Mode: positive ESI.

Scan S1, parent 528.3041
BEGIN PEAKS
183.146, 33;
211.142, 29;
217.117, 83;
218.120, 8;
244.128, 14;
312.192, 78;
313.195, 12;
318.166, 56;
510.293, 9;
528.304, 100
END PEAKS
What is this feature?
Likely formula C24H41N5O8 ([M+H]+, ion C24H42N5O8+). Likely class: Polypeptides. Estimated probability 0.96. tR 101 s.
Fragment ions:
- m/z 528.304 precursor
- m/z 510.293 C24H40N5O7+ (H2O lost)
- m/z 318.166 C13H24N3O6+
- m/z 312.192 C15H26N3O4+
- m/z 244.128 C10H18N3O4+
- m/z 217.117 C9H17N2O4+
Chance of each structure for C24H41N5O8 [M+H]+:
- CC(C)CC(NC(=O)C1CCCN1)C(=O)NC(C(=O)N1CCCC1C(=O)NC(C(=O)O)C(C)O)C(C)O (in silico) 0.13
- CCC(C)C(NC(=O)C1CCCN1)C(=O)NC(C(=O)N1CCCC1C(=O)NC(C(=O)O)C(C)O)C(C)O (in silico) 0.05
- other 0.82

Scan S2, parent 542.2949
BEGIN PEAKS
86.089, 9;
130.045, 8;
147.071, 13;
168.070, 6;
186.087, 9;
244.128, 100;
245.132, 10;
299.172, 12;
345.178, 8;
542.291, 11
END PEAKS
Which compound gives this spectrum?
Likely formula C23H39N7O8 ([M+H]+, ion C23H40N7O8+). Estimated probability 0.93. tR 98 s.
Fragment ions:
- m/z 542.291 precursor
- m/z 299.172 C13H23N4O4+
- m/z 244.128 C10H18N3O4+
- m/z 186.087 C7H12N3O3+

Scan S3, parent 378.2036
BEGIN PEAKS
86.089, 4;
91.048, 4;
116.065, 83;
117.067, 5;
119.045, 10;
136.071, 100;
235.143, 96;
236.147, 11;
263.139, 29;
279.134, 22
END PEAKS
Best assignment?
Likely formula C19H27N3O5 ([M+H]+, ion C19H28N3O5+). Likely class: Carboxylic acids and derivatives. Estimated probability 0.98. tR 83 s.
Fragment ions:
- m/z 279.134 C14H19N2O4+ (C5H9NO lost)
- m/z 263.139 C14H19N2O3+
- m/z 235.143 C13H19N2O2+
- m/z 136.071 C3H10N3O3+
- m/z 119.045 C3H7N2O3+
Chance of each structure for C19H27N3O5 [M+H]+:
- Tyr-Val-Pro, CC(C)C(NC(=O)C(N)Cc1ccc(O)cc1)C(=O)N1CCCC1C(=O)O 0.15
- Val-Tyr-Pro, CC(C)C(N)C(=O)NC(Cc1ccc(O)cc1)C(=O)N1CCCC1C(=O)O 0.07
- other 0.78

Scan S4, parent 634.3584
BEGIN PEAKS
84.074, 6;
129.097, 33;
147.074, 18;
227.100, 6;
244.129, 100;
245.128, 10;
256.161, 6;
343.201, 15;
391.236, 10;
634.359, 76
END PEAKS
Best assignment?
Likely formula C30H47N7O8 ([M+H]+, ion C30H48N7O8+). Likely class: Carboxylic acids and derivatives. Estimated probability 0.95. tR 104 s.
Fragment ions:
- m/z 634.359 precursor
- m/z 343.201 C20H27N2O3+
- m/z 256.161 C7H22N5O5+
- m/z 245.128 C14H17N2O2+
Chance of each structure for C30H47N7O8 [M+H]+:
- CC(C)C(NC(=O)C(CCCCN)NC(=O)C(N)Cc1ccc(O)cc1)C(=O)N1CCCC1C(=O)NC(CCC(N)=O)C(=O)O (in silico) 0.21
- CC(C)C(NC(=O)C(Cc1ccc(O)cc1)NC(=O)C(N)CCCCN)C(=O)N1CCCC1C(=O)NC(CCC(N)=O)C(=O)O (in silico) 0.04
- other 0.75

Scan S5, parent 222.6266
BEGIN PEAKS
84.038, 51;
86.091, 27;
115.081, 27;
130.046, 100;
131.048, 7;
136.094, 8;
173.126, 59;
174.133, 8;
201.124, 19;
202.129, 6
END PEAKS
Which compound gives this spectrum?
No confident match or formula. tR 52 s.

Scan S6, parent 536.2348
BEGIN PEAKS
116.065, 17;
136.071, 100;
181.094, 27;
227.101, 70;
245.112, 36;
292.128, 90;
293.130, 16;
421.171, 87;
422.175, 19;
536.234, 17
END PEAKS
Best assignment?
Likely formula C24H33N5O9 ([M+H]+, ion C24H34N5O9+). Estimated probability 0.99. tR 68 s.
Fragment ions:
- m/z 536.234 precursor
- m/z 421.171 C19H25N4O7+
- m/z 292.128 C14H18N3O4+
- m/z 245.112 C10H17N2O5+
- m/z 181.094 C4H13N4O4+
- m/z 136.071 C3H10N3O3+
Chance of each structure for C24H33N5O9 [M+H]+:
- NC(=O)CCC(NC(=O)C(N)Cc1ccc(O)cc1)C(=O)NC(CCC(=O)O)C(=O)N1CCCC1C(=O)O (in silico) 0.23
- other 0.77

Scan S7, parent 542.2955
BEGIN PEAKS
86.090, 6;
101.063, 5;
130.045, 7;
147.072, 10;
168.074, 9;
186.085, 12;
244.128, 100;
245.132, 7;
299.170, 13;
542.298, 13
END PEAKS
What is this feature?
Likely formula C23H39N7O8 ([M+H]+, ion C23H40N7O8+). Likely class: Polypeptides. Estimated probability 0.94. tR 97 s.
Chance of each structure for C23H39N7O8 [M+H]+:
- CC(C)CC(NC(=O)CNC(=O)C(N)CCC(N)=O)C(=O)N1CCCC1C(=O)NC(CCC(N)=O)C(=O)O (in silico) 0.10
- CCC(C)C(NC(=O)CNC(=O)C(N)CCC(N)=O)C(=O)N1CCCC1C(=O)NC(CCC(N)=O)C(=O)O (in silico) 0.03
- other 0.87

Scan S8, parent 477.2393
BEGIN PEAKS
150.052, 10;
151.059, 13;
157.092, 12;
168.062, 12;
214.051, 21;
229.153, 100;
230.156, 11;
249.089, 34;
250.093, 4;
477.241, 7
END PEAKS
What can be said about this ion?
Likely formula C20H36N4O7S ([M+H]+, ion C20H37N4O7S+). Likely class: Polypeptides. Estimated probability 0.91. tR 95 s.
Fragment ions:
- m/z 477.241 precursor
- m/z 229.153 C11H21N2O3+
- m/z 151.059 C5H11O5+
Chance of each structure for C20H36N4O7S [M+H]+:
- CCC(C)C(NC(=O)C1CCCN1C(=O)C(CCS(C)=O)NC(=O)C(N)C(C)O)C(=O)O (in silico) 0.08
- CC(C)CC(NC(=O)C1CCCN1C(=O)C(CCS(C)=O)NC(=O)C(N)C(C)O)C(=O)O (in silico) 0.03
- other 0.89

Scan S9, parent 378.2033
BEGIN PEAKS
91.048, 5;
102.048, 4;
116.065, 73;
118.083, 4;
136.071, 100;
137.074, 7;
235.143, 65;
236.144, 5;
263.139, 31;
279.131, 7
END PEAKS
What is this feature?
Likely formula C19H27N3O5 ([M+H]+, ion C19H28N3O5+). Likely class: Carboxylic acids and derivatives. Estimated probability 0.98. tR 84 s.
Fragment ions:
- m/z 279.131 C14H19N2O4+ (C5H9NO lost)
- m/z 263.139 C14H19N2O3+
- m/z 235.143 C13H19N2O2+
- m/z 136.071 C3H10N3O3+
Chance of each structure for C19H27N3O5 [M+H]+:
- Tyr-Val-Pro, CC(C)C(NC(=O)C(N)Cc1ccc(O)cc1)C(=O)N1CCCC1C(=O)O 0.15
- Val-Tyr-Pro, CC(C)C(N)C(=O)NC(Cc1ccc(O)cc1)C(=O)N1CCCC1C(=O)O 0.07
- other 0.78

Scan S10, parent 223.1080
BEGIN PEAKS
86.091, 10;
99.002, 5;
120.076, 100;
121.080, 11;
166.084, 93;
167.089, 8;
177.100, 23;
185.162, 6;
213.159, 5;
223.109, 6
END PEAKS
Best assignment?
[M+H]+, C11H14N2O3, NCC(=O)NC(Cc1ccccc1)C(=O)O, Glycyl-L-phenylalanine [level 2] Isomers are not excluded. tR 45 s.

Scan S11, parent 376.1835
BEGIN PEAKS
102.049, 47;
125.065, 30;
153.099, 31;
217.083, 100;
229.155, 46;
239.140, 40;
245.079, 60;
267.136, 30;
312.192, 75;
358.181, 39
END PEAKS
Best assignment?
Not annotated. tR 55 s.

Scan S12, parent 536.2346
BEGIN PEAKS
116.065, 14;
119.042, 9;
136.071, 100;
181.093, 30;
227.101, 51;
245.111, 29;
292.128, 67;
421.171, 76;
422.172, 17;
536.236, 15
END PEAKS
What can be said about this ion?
Likely formula C24H33N5O9 ([M+H]+, ion C24H34N5O9+). Estimated probability 0.98. tR 67 s.
Fragment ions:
- m/z 536.236 precursor
- m/z 421.171 C19H25N4O7+
- m/z 292.128 C14H18N3O4+
- m/z 245.111 C10H17N2O5+
- m/z 181.093 C4H13N4O4+
- m/z 136.071 C3H10N3O3+
Chance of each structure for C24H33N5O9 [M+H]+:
- NC(=O)CCC(NC(=O)C(N)Cc1ccc(O)cc1)C(=O)NC(CCC(=O)O)C(=O)N1CCCC1C(=O)O (in silico) 0.23
- other 0.77

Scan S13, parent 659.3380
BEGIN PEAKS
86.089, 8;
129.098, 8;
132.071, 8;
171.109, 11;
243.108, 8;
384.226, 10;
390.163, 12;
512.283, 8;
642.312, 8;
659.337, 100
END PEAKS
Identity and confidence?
Likely formula C27H46N8O11 ([M+H]+, ion C27H47N8O11+). Likely class: Polypeptides. Estimated probability 0.93. tR 96 s.
Fragment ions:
- m/z 659.337 precursor
- m/z 642.312 C27H44N7O11+ (NH3 lost)

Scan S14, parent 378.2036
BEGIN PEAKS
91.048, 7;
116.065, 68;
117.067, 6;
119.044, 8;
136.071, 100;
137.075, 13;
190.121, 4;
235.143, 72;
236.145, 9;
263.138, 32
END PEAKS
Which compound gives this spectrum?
Likely formula C19H27N3O5 ([M+H]+, ion C19H28N3O5+). Likely class: Carboxylic acids and derivatives. Estimated probability 0.99. tR 87 s.
Fragment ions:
- m/z 263.138 C14H19N2O3+
- m/z 235.143 C13H19N2O2+
- m/z 190.121 C12H16NO+
- m/z 136.071 C3H10N3O3+
- m/z 119.044 C3H7N2O3+
Chance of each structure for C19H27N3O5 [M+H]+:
- Tyr-Val-Pro, CC(C)C(NC(=O)C(N)Cc1ccc(O)cc1)C(=O)N1CCCC1C(=O)O 0.15
- Val-Tyr-Pro, CC(C)C(N)C(=O)NC(Cc1ccc(O)cc1)C(=O)N1CCCC1C(=O)O 0.07
- other 0.78

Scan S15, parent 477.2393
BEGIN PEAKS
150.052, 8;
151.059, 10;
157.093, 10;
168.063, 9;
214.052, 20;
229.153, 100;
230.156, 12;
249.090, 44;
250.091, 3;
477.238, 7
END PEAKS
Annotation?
Composition C20H37N4O7S+; not identified further. Estimated probability 0.95. tR 97 s.
Fragment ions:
- m/z 477.238 precursor
- m/z 229.153 C11H21N2O3+
- m/z 214.052 C9H12NO3S+
- m/z 151.059 C5H11O5+

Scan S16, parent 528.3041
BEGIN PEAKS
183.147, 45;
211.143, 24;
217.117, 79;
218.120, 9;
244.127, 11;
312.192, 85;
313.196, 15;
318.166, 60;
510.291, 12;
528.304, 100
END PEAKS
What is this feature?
Likely formula C24H41N5O8 ([M+H]+, ion C24H42N5O8+). Likely class: Polypeptides. Estimated probability 0.96. tR 100 s.
Fragment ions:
- m/z 528.304 precursor
- m/z 510.291 C24H40N5O7+ (H2O lost)
- m/z 318.166 C13H24N3O6+
- m/z 312.192 C15H26N3O4+
- m/z 244.127 C10H18N3O4+
- m/z 217.117 C9H17N2O4+
- m/z 211.143 C11H19N2O2+
Chance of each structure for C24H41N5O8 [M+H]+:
- CC(C)CC(NC(=O)C1CCCN1)C(=O)NC(C(=O)N1CCCC1C(=O)NC(C(=O)O)C(C)O)C(C)O (in silico) 0.13
- CCC(C)C(NC(=O)C1CCCN1)C(=O)NC(C(=O)N1CCCC1C(=O)NC(C(=O)O)C(C)O)C(C)O (in silico) 0.05
- other 0.82

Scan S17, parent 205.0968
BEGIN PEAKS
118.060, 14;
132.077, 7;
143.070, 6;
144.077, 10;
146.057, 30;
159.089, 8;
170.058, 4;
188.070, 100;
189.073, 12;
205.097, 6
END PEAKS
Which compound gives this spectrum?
Level 2: Tryptophan | C11H12N2O2 | [M+H]+ | NC(Cc1c[nH]c2ccccc12)C(=O)O Alternative with the same formula: O=C(O)CNCc1c[nH]c2ccccc12. tR 49 s.
Fragment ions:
- m/z 205.097 precursor
- m/z 188.070 C11H10NO2+ (NH3 lost)

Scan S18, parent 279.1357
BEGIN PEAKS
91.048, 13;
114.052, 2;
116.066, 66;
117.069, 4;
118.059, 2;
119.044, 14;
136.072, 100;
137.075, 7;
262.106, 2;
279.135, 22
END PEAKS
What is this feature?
Putatively tyrosyl-proline (C14H18N2O4, [M+H]+): NC(Cc1ccc(O)cc1)C(=O)N1CCCC1C(=O)O No standard was run, so an isomer is possible. tR 37 s.
Fragment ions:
- m/z 279.135 precursor
- m/z 262.106 C14H16NO4+ (NH3 lost)
- m/z 119.044 C3H7N2O3+

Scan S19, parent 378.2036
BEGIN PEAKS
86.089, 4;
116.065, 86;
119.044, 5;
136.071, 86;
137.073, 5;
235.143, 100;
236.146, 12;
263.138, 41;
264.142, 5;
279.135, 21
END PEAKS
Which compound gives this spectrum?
Likely formula C19H27N3O5 ([M+H]+, ion C19H28N3O5+). Likely class: Carboxylic acids and derivatives. Estimated probability 0.99. tR 82 s.
Fragment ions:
- m/z 279.135 C14H19N2O4+ (C5H9NO lost)
- m/z 263.138 C14H19N2O3+
- m/z 235.143 C13H19N2O2+
- m/z 136.071 C3H10N3O3+
- m/z 119.044 C3H7N2O3+
Chance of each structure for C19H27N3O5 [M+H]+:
- Tyr-Val-Pro, CC(C)C(NC(=O)C(N)Cc1ccc(O)cc1)C(=O)N1CCCC1C(=O)O 0.15
- Val-Tyr-Pro, CC(C)C(N)C(=O)NC(Cc1ccc(O)cc1)C(=O)N1CCCC1C(=O)O 0.07
- other 0.78

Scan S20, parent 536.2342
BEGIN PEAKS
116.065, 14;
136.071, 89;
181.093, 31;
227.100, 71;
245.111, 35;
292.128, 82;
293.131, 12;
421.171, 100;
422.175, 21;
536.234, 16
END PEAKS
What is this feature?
Likely formula C24H33N5O9 ([M+H]+, ion C24H34N5O9+). Estimated probability 0.99. tR 70 s.
Fragment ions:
- m/z 536.234 precursor
- m/z 421.171 C19H25N4O7+
- m/z 292.128 C14H18N3O4+
- m/z 181.093 C4H13N4O4+
- m/z 136.071 C3H10N3O3+
Chance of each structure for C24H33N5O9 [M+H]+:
- NC(=O)CCC(NC(=O)C(N)Cc1ccc(O)cc1)C(=O)NC(CCC(=O)O)C(=O)N1CCCC1C(=O)O (in silico) 0.23
- other 0.77

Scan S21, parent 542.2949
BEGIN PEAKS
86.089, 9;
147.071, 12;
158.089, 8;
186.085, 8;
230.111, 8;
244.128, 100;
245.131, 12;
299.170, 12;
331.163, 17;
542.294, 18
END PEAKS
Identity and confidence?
Likely formula C23H39N7O8 ([M+H]+, ion C23H40N7O8+). Likely class: Polypeptides. Estimated probability 0.95. tR 96 s.
Fragment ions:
- m/z 542.294 precursor
- m/z 331.163 C18H23N2O4+

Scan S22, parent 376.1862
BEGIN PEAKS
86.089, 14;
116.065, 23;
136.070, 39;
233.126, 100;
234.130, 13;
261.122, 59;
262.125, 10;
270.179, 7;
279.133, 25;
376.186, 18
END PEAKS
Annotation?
Likely formula C19H25N3O5 ([M+H]+, ion C19H26N3O5+). Estimated probability 0.98. tR 64 s.
Fragment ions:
- m/z 376.186 precursor
- m/z 279.133 C14H19N2O4+ (C5H7NO lost)
- m/z 261.122 C14H17N2O3+
- m/z 233.126 C13H17N2O2+
- m/z 136.070 C3H10N3O3+
Chance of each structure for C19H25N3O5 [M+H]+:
- Pro-Tyr-Pro, O=C(NC(Cc1ccc(O)cc1)C(=O)N1CCCC1C(=O)O)C1CCCN1 0.08
- Tyr-Pro-Pro, NC(Cc1ccc(O)cc1)C(=O)N1CCCC1C(=O)N1CCCC1C(=O)O 0.03
- other 0.89

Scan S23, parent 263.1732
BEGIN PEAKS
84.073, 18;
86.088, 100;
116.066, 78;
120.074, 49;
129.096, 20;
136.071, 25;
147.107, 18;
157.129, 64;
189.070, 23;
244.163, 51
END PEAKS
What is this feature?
Not annotated. tR 100 s.

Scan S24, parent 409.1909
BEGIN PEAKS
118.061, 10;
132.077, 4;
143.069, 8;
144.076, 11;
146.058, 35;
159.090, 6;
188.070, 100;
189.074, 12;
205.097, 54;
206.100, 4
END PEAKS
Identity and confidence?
Composition C22H25N4O4+; not identified further. Likely class: Indoles and derivatives. Estimated probability 0.99. tR 51 s.
Fragment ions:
- m/z 205.097 C11H13N2O2+
- m/z 188.070 C11H10NO2+
- m/z 159.090 C10H11N2+
- m/z 144.076 C5H10N3O2+
- m/z 118.061 C3H8N3O2+

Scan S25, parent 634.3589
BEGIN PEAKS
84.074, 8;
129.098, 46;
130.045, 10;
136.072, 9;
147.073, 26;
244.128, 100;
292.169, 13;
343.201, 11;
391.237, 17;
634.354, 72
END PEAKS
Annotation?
Likely formula C30H47N7O8 ([M+H]+, ion C30H48N7O8+). Likely class: Carboxylic acids and derivatives. Estimated probability 0.95. tR 103 s.
Fragment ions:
- m/z 634.354 precursor
- m/z 391.237 C25H31N2O2+
- m/z 343.201 C20H27N2O3+
- m/z 292.169 C20H22NO+
- m/z 136.072 C3H10N3O3+
Chance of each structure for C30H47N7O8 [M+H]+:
- CC(C)C(NC(=O)C(CCCCN)NC(=O)C(N)Cc1ccc(O)cc1)C(=O)N1CCCC1C(=O)NC(CCC(N)=O)C(=O)O (in silico) 0.21
- CC(C)C(NC(=O)C(Cc1ccc(O)cc1)NC(=O)C(N)CCCCN)C(=O)N1CCCC1C(=O)NC(CCC(N)=O)C(=O)O (in silico) 0.04
- other 0.75

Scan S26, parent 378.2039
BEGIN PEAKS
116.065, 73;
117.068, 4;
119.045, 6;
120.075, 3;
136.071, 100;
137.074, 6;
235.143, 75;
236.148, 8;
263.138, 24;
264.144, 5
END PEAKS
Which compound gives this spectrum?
Likely formula C19H27N3O5 ([M+H]+, ion C19H28N3O5+). Likely class: Carboxylic acids and derivatives. Estimated probability 0.99. tR 86 s.
Fragment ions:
- m/z 263.138 C14H19N2O3+
- m/z 235.143 C13H19N2O2+
- m/z 136.071 C3H10N3O3+
- m/z 119.045 C3H7N2O3+
Chance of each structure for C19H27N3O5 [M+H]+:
- Tyr-Val-Pro, CC(C)C(NC(=O)C(N)Cc1ccc(O)cc1)C(=O)N1CCCC1C(=O)O 0.15
- Val-Tyr-Pro, CC(C)C(N)C(=O)NC(Cc1ccc(O)cc1)C(=O)N1CCCC1C(=O)O 0.07
- other 0.78

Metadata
Source given for the study: Homo sapiens
Mass spectrometer: maXis
This injection: setting: aerobic; material: culture supernatant; extract: SPE, 100% methanol elution; medium: tryptic soy broth; strain: Campylobacter coli JV20; method: C18 reverse phase, positive ESI, maXis Impact HD
Dataset: HMP cultures full set
MassIVE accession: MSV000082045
